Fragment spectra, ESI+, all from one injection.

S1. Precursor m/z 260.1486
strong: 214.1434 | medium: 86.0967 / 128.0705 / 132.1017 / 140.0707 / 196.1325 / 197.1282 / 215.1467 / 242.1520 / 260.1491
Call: Ion C12H22NO5+, likely [M+H]+ of C12H21NO5; structure open. Class: Carboxylic acids and derivatives. Confidence 0.96. Retention time: 365 s. Energy setting: 30.
Annotated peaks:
260.1491: C12H22NO5+ precursor
214.1434: C11H20NO3+
140.0707: C7H10NO2+
132.1017: C6H14NO2+
128.0705: C6H10NO2+
86.0967: C5H12N+

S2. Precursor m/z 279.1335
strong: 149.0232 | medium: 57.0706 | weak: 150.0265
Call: The ion is C14H19N2O4+. Confidence 0.99. Retention time: 365 s. Energy setting: 30.
Annotated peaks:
149.0232: C8H5O3+
57.0706: C4H9+

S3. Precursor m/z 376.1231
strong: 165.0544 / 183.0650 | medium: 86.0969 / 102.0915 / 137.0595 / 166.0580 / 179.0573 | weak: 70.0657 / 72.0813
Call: The ion is C15H22NO10+. Class: Organooxygen compounds. Confidence 1.00. Retention time: 370 s. Energy setting: 30.
Annotated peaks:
183.0650: C9H11O4+
165.0544: C9H9O3+
137.0595: C8H9O2+

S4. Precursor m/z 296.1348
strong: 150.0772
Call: C12H18N5O4+ fits the precursor and fragments; [M+H]+ of C12H17N5O4. Structure not assigned. Retention time: 370 s. Energy setting: 30.
Annotated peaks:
150.0772: C6H8N5+

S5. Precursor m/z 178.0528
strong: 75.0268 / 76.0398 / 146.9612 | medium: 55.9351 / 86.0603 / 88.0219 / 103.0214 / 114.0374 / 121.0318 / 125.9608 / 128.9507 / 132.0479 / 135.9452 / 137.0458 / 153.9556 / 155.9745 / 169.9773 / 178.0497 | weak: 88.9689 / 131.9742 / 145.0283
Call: Ion C6H12NO3S+, likely [M+H]+ of C6H11NO3S; structure open. Class: Carboxylic acids and derivatives. Confidence 0.99. Retention time: 372 s. Energy setting: 30.
Annotated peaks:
132.0479: C5H10NOS+
121.0318: C4H9O2S+
114.0374: C5H8NS+
103.0214: C4H7OS+
88.9689: C2HO2S+
88.0219: C3H6NS+
86.0603: C4H8NO+
76.0398: C2H6NO2+
75.0268: C3H7S+

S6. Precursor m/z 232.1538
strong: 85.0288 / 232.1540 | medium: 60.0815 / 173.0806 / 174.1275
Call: [M+H]+ of CAR 4:0, C11H21NO4; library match, given at the level the spectrum supports. Retention time: 373 s. Energy setting: 30.
Annotated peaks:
232.1540: C11H22NO4+ precursor
173.0806: C8H13O4+
85.0288: C4H5O2+
60.0815: C3H10N+

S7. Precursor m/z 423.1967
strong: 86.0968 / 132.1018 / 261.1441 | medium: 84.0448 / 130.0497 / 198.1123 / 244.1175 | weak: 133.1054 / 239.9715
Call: Ion C17H31N2O10+, likely [M+H]+ of C17H30N2O10; structure open. Class: Carboxylic acids and derivatives. Confidence 0.96. Retention time: 374 s. Energy setting: 30.
Annotated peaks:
261.1441: C11H21N2O5+
244.1175: C11H18NO5+
198.1123: C10H16NO3+
132.1018: C6H14NO2+
130.0497: C5H8NO3+
86.0968: C5H12N+
84.0448: C4H6NO+

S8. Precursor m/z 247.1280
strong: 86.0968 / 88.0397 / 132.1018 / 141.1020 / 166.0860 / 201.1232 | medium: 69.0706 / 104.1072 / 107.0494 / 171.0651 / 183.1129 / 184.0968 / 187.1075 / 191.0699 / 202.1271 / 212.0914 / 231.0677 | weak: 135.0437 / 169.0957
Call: Ion C10H19N2O5+, likely [M+H]+ of C10H18N2O5; structure open. Class: Carboxylic acids and derivatives. Confidence 0.99. Retention time: 375 s. Energy setting: 30.
Structure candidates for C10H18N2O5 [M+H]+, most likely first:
0.09 Asp-Ile, CCC(C)C(NC(=O)C(N)CC(=O)O)C(=O)O
0.04 aspartylleucine, CC(C)CC(NC(=O)C(N)CC(=O)O)C(=O)O
0.87 not listed
Annotated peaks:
212.0914: C10H14NO4+
201.1232: C9H17N2O3+
187.1075: C8H15N2O3+
184.0968: C9H14NO3+
183.1129: C9H15N2O2+
171.0651: C8H11O4+
166.0860: C9H12NO2+
141.1020: C7H13N2O+
135.0437: C8H7O2+
132.1018: C6H14NO2+
107.0494: C7H7O+
104.1072: C5H14NO+
88.0397: C3H6NO2+
86.0968: C5H12N+
69.0706: C5H9+

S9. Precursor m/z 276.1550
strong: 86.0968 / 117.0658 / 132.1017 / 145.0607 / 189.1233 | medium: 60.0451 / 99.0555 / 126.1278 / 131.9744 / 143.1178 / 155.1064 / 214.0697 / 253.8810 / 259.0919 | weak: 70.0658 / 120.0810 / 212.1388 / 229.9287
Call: Ion C11H22N3O5+, likely [M+H]+ of C11H21N3O5; structure open. Confidence 0.96. Retention time: 376 s. Energy setting: 30.
Structure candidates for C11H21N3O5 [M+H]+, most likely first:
0.45 Ser-Gly-Leu, CC(C)CC(NC(=O)CNC(=O)C(N)CO)C(=O)O
0.05 Ser-Gly-Ile, CCC(C)C(NC(=O)CNC(=O)C(N)CO)C(=O)O
0.50 not listed
Annotated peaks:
212.1388: C10H18N3O2+
189.1233: C8H17N2O3+
155.1064: C9H15O2+
145.0607: C5H9N2O3+
143.1178: C7H15N2O+
132.1017: C6H14NO2+
126.1278: C8H16N+
120.0810: C8H10N+
117.0658: C4H9N2O2+
99.0555: C4H7N2O+
86.0968: C5H12N+
70.0658: C4H8N+
60.0451: C2H6NO+

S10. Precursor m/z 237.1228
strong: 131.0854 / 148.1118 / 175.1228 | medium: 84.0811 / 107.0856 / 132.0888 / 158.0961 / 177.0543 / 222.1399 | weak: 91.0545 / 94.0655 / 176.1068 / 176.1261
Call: The ion is C12H17N2O3+. Confidence 1.00. Retention time: 378 s. Energy setting: 30.
Annotated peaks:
177.0543: C10H9O3+
176.1068: C11H14NO+
175.1228: C11H15N2+
158.0961: C11H12N+
148.1118: C10H14N+
131.0854: C10H11+
107.0856: C8H11+
94.0655: C6H8N+
91.0545: C7H7+
84.0811: C5H10N+

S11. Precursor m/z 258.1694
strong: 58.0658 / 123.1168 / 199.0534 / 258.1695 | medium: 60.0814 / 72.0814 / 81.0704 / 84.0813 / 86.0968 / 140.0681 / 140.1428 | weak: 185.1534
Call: The ion is C13H24NO4+. Confidence 0.99. Retention time: 383 s. Energy setting: 30.
Structure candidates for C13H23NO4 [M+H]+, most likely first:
0.10 4-oxo-4-(2,2,6,6-tetramethylpiperidin-4-yl)oxybutanoic acid, CC1(C)CC(OC(=O)CCC(=O)O)CC(C)(C)N1
0.90 not listed
Annotated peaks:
258.1695: C13H24NO4+ precursor
185.1534: C11H21O2+
140.1428: C9H18N+
123.1168: C9H15+
86.0968: C5H12N+
84.0813: C5H10N+
81.0704: C6H9+
72.0814: C4H10N+
60.0814: C3H10N+
58.0658: C3H8N+

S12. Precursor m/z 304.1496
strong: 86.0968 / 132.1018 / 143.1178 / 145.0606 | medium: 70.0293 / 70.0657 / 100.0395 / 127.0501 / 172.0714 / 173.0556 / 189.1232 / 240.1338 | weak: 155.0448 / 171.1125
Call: Ion C12H22N3O6+, likely [M+H]+ of C12H21N3O6; structure open. Class: Polypeptides. Confidence 0.98. Retention time: 386 s. Energy setting: 30.
Structure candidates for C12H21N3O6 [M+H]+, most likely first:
0.16 Asp-Gly-Leu, CC(C)CC(NC(=O)CNC(=O)C(N)CC(=O)O)C(=O)O
0.09 Asp-Gly-Ile, CCC(C)C(NC(=O)CNC(=O)C(N)CC(=O)O)C(=O)O
0.75 not listed
Annotated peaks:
240.1338: C11H18N3O3+
189.1232: C8H17N2O3+
173.0556: C6H9N2O4+
172.0714: C6H10N3O3+
171.1125: C8H15N2O2+
155.0448: C6H7N2O3+
145.0606: C5H9N2O3+
143.1178: C7H15N2O+
132.1018: C6H14NO2+
127.0501: C5H7N2O2+
100.0395: C4H6NO2+
86.0968: C5H12N+
70.0657: C4H8N+
70.0293: C3H4NO+

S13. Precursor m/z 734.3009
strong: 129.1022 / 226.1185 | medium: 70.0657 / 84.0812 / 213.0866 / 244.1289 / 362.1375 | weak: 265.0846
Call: The ion is C29H48N7O13S+. Class: Polypeptides. Confidence 0.95. Retention time: 387 s. Energy setting: 30.
Annotated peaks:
244.1289: C10H18N3O4+
226.1185: C10H16N3O3+
213.0866: C9H13N2O4+
129.1022: C6H13N2O+
84.0812: C5H10N+
70.0657: C4H8N+

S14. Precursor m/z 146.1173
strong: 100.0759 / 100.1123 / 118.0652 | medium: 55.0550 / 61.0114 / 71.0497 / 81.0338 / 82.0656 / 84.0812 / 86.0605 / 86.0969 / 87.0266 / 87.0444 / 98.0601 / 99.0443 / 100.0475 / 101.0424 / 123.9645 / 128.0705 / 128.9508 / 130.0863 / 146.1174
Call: The ion is C7H16NO2+. Confidence 0.99. Retention time: 388 s. Energy setting: 30.
Structure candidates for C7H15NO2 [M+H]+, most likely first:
0.10 2-(ethylamino)-3-methylbutanoic acid, CCNC(C(=O)O)C(C)C
0.09 2-Aminoheptanoic acid, CCCCCC(N)C(=O)O
0.04 CC(C)CC(C)(N)C(=O)O
0.77 not listed
Annotated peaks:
146.1174: C7H16NO2+ precursor
130.0863: C6H12NO2+
100.1123: C6H14N+
100.0759: C5H10NO+
98.0601: C5H8NO+
87.0444: C4H7O2+
86.0969: C5H12N+
86.0605: C4H8NO+
84.0812: C5H10N+
82.0656: C5H8N+
71.0497: C4H7O+
55.0550: C4H7+

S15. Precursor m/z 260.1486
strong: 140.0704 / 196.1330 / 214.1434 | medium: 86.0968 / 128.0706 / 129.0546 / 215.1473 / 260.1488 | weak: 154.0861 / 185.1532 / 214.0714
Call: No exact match. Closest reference: a known compound, CC(C)CC(NCCCCCC(=O)O)C(=O)O ([M+H]+ 246.1700), shifted by +13.9793 (+O -H2). Formula C12H21NO5, [M+H]+. Probably CH2 oxidized to a carbonyl; the site is not known. Treat the relationship as a lead only. Retention time: 389 s. Energy setting: 30.
Annotated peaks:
260.1488: C12H22NO5+ precursor
214.1434: C11H20NO3+
196.1330: C11H18NO2+
154.0861: C8H12NO2+
140.0704: C7H10NO2+
129.0546: C6H9O3+
128.0706: C6H10NO2+
86.0968: C5H12N+

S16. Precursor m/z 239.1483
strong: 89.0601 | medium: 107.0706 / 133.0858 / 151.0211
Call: The ion is C10H23O6+. Class: Organooxygen compounds. Possibly formed in the source. Confidence 1.00. Retention time: 390 s. Energy setting: 30.
Annotated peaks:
133.0858: C6H13O3+
107.0706: C4H11O3+
89.0601: C4H9O2+

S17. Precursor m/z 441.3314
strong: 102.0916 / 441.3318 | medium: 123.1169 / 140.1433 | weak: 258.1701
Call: Ion C24H45N2O5+, likely [M+H]+ of C24H44N2O5; structure open. Class: Piperidines. Confidence 0.90. Retention time: 390 s. Energy setting: 30.
Structure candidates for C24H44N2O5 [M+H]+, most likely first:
0.16 CC1(C)CC(OC(=O)CCC(=O)OC2CC(C)(C)N(CCO)C(C)(C)C2)CC(C)(C)N1 (in silico)
0.84 not listed
Annotated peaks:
441.3318: C24H45N2O5+ precursor
258.1701: C13H24NO4+
140.1433: C9H18N+
123.1169: C9H15+
102.0916: C5H12NO+

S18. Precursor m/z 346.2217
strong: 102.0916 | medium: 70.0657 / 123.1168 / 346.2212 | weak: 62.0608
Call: The ion is C17H32NO6+. Confidence 0.99. Retention time: 390 s. Energy setting: 30.
Annotated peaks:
346.2212: C17H32NO6+ precursor
123.1168: C9H15+
102.0916: C5H12NO+
70.0657: C4H8N+
62.0608: C2H8NO+

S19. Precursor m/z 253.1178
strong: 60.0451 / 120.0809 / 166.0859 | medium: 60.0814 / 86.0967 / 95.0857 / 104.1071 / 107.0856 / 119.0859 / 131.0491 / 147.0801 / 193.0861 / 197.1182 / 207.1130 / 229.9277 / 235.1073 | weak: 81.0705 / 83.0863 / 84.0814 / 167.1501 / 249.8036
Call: Ser-phe, NC(CO)C(=O)NC(Cc1ccccc1)C(=O)O or a close isomer (C12H16N2O4, [M+H]+). Class: Carboxylic acids and derivatives. Confidence 0.94. Retention time: 391 s. Energy setting: 30.
Structure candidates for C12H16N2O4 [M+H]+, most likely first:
0.94 Ser-phe, NC(CO)C(=O)NC(Cc1ccccc1)C(=O)O
0.06 not listed
Annotated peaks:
235.1073: C12H15N2O3+
207.1130: C11H15N2O2+
197.1182: C11H17O3+
193.0861: C11H13O3+
166.0859: C9H12NO2+
147.0801: C10H11O+
131.0491: C9H7O+
120.0809: C8H10N+
119.0859: C9H11+
107.0856: C8H11+
95.0857: C7H11+
86.0967: C5H12N+
84.0814: C5H10N+
83.0863: C6H11+
81.0705: C6H9+
60.0814: C3H10N+
60.0451: C2H6NO+

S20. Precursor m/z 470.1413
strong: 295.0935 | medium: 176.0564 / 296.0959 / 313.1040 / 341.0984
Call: Ion C20H20N7O7+, likely [M+H]+ of C20H19N7O7; structure open. Class: Carboxylic acids and derivatives. Confidence 0.98. Retention time: 392 s. Energy setting: 30.
Structure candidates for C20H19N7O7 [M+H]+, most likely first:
0.45 N=c1nc(O)c2nc(CN(C=O)c3ccc(C(=O)NC(CCC(=O)O)C(=O)O)cc3)cnc2[nH]1
0.55 not listed

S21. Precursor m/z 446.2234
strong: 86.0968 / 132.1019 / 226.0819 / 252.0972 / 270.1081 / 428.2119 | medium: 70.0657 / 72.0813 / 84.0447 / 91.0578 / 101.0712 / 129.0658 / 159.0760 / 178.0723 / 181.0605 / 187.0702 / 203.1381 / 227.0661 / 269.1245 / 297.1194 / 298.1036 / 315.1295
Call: Ion C18H32N5O8+, likely [M+H]+ of C18H31N5O8; structure open. Confidence 0.99. Retention time: 395 s. Energy setting: 30.
Annotated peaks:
315.1295: C12H19N4O6+
298.1036: C12H16N3O6+
297.1194: C12H17N4O5+
270.1081: C11H16N3O5+
269.1245: C11H17N4O4+
227.0661: C9H11N2O5+
226.0819: C9H12N3O4+
181.0605: C8H9N2O3+
178.0723: C7H8N5O+
159.0760: C6H11N2O3+
132.1019: C6H14NO2+
129.0658: C5H9N2O2+
101.0712: C4H9N2O+
86.0968: C5H12N+
84.0447: C4H6NO+
72.0813: C4H10N+
70.0657: C4H8N+

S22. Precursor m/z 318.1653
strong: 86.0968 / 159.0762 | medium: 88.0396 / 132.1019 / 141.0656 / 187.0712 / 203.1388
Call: Ion C13H24N3O6+, likely [M+H]+ of C13H23N3O6; structure open. Class: Polypeptides. Confidence 1.00. Retention time: 396 s. Energy setting: 30.
Structure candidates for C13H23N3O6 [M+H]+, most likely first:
0.18 Asp-Ala-Leu, CC(C)CC(NC(=O)C(C)NC(=O)C(N)CC(=O)O)C(=O)O
0.11 Asp-Ala-Ile, CCC(C)C(NC(=O)C(C)NC(=O)C(N)CC(=O)O)C(=O)O
0.71 not listed
Annotated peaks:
203.1388: C9H19N2O3+
187.0712: C7H11N2O4+
159.0762: C6H11N2O3+
141.0656: C6H9N2O2+
132.1019: C6H14NO2+
88.0396: C3H6NO2+
86.0968: C5H12N+

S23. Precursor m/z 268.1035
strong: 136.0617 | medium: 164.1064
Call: Tentative composition C10H14N5O4+. Confidence 0.74. Retention time: 399 s. Energy setting: 30.
Structure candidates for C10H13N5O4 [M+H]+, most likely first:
0.14 2-(hydroxymethyl)-5-(2-imino-1H-purin-9-yl)oxolane-3,4-diol, N=c1nc2c(c[nH]1)ncn2C1OC(CO)C(O)C1O
0.06 Adenosine, Nc1ncnc2c1ncn2C1OC(CO)C(O)C1O
0.03 Nc1nncc2c1ncn2C1OC(CO)C(O)C1O
0.77 not listed
Annotated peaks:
136.0617: C5H6N5+

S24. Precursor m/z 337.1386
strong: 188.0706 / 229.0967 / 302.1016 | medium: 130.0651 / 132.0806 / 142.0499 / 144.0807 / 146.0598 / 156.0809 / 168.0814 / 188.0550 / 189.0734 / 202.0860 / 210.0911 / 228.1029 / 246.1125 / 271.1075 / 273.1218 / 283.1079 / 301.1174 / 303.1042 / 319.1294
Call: Ion C16H21N2O6+, likely [M+H]+ of C16H20N2O6; structure open. Confidence 0.98. Retention time: 400 s. Energy setting: 30.
Structure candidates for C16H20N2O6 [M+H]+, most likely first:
0.08 NC(Cc1cn(C2OCC(O)C(O)C2O)c2ccccc12)C(=O)O
0.08 NC(Cc1c(C2OCC(O)C(O)C2O)[nH]c2ccccc12)C(=O)O
0.05 NC(Cc1cn(C2OC(CO)C(O)C2O)c2ccccc12)C(=O)O (in silico)
0.05 O=C(O)C1Cc2c([nH]c3ccccc23)C(C(O)C(O)C(O)CO)N1
0.74 not listed
Annotated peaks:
319.1294: C16H19N2O5+
283.1079: C16H15N2O3+
271.1075: C15H15N2O3+
246.1125: C14H16NO3+
229.0967: C13H13N2O2+
228.1029: C14H14NO2+
210.0911: C14H12NO+
202.0860: C12H12NO2+
188.0706: C11H10NO2+
188.0550: C7H10NO5+
168.0814: C12H10N+
156.0809: C11H10N+
146.0598: C9H8NO+
144.0807: C10H10N+
142.0499: C6H8NO3+
132.0806: C9H10N+
130.0651: C9H8N+

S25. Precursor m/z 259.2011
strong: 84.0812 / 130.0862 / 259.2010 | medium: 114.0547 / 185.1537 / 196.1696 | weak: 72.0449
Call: Ion C13H27N2O3+, likely [M+H]+ of C13H26N2O3; structure open. Class: Carboxylic acids and derivatives. Confidence 0.96. Retention time: 401 s. Energy setting: 30.
Annotated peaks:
259.2010: C13H27N2O3+ precursor
196.1696: C12H22NO+
185.1537: C11H21O2+
130.0862: C6H12NO2+
114.0547: C5H8NO2+
84.0812: C5H10N+
72.0449: C3H6NO+

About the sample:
Species: Mus musculus
Instrument: Thermo Q Exactive Orbitrap
Time: day 21 after surgery
Method: positive mode
Material: kidney
Treatment: sham surgery
Strain: C57BL/6
Study: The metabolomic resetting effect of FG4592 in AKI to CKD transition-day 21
